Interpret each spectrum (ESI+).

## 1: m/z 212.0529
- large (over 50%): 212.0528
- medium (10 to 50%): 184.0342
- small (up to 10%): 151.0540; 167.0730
Ion C13H10NS+, likely [M+H]+ of C13H9NS; structure open. Observed at 14.3 min.
Structure candidates, most likely first: 10H-acridine-9-thione, S=c1c2ccccc2[nH]c2ccccc12 as [M+H]+: 0.13; 2-phenyl-[1,3]thiazolo[3,2-a]pyridin-4-ium, c1ccc(-c2c[n+]3ccccc3s2)cc1 as [M]+: 0.04; not listed: 0.83
Annotated peaks: 151.0540 = C12H7+ (loss of CH3NS); 167.0730 = C12H9N+•; 184.0342 = C12H8S+•; 212.0528 = C13H10NS+ precursor

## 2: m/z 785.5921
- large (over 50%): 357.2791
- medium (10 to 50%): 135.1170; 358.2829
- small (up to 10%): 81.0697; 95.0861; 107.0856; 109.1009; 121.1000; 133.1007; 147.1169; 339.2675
Composition C48H81O8+; not identified further. Class: Steroids and steroid derivatives. Observed at 14.6 min.
Structure candidates for C24H40O4 [2M+H]+, most likely first: Deoxycholic acid, CC(CCC(=O)O)C1CCC2C3CCC4CC(O)CCC4(C)C3CC(O)C12C: 0.30; ChenoDeoxyCholic acid, CC(CCC(=O)O)C1CCC2C3C(O)CC4CC(O)CCC4(C)C3CCC12C: 0.14; Hyodeoxycholic acid, CC(CCC(=O)O)C1CCC2C3CC(O)C4CC(O)CCC4(C)C3CCC12C: 0.07; 1beta,3alpha-Dihydroxy-5beta-cholan-24-oic Acid, CC(CCC(=O)O)C1CCC2C3CCC4CC(O)CC(O)C4(C)C3CCC12C: 0.04; CC(CCC(=O)O)C1CCC2C3CCC4CC(O)CCC4(C)C3C(O)CC12C: 0.04; not listed: 0.41
Annotated peaks: 81.0697 = C6H9+; 95.0861 = C7H11+; 107.0856 = C8H11+; 109.1009 = C8H13+; 133.1007 = C10H13+; 135.1170 = C10H15+; 147.1169 = C11H15+; 339.2675 = C24H35O+; 357.2791 = C24H37O2+

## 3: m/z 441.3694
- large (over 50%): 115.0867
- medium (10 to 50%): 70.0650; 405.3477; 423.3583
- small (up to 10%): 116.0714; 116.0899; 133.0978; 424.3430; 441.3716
Level 3: related to FA 17:1 amide of ornithine, with +C3H6O (+58.0419 Da). Likely C25H48N2O4, observed as [M+H]+. The link is tentative. Observed at 15.6 min.
Annotated peaks: 70.0650 = C4H8N+; 115.0867 = C5H11N2O+; 116.0714 = C5H10NO2+; 133.0978 = C5H13N2O2+; 405.3477 = C25H45N2O2+ (loss of 2 H2O); 423.3583 = C25H47N2O3+ (loss of H2O); 424.3430 = C25H46NO4+ (loss of NH3); 441.3716 = C25H49N2O4+ precursor

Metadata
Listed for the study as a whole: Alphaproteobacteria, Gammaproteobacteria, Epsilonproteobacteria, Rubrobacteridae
Acquired on: maXis
Extract: acetone extract of biomass
Material: bacterial cells
Method: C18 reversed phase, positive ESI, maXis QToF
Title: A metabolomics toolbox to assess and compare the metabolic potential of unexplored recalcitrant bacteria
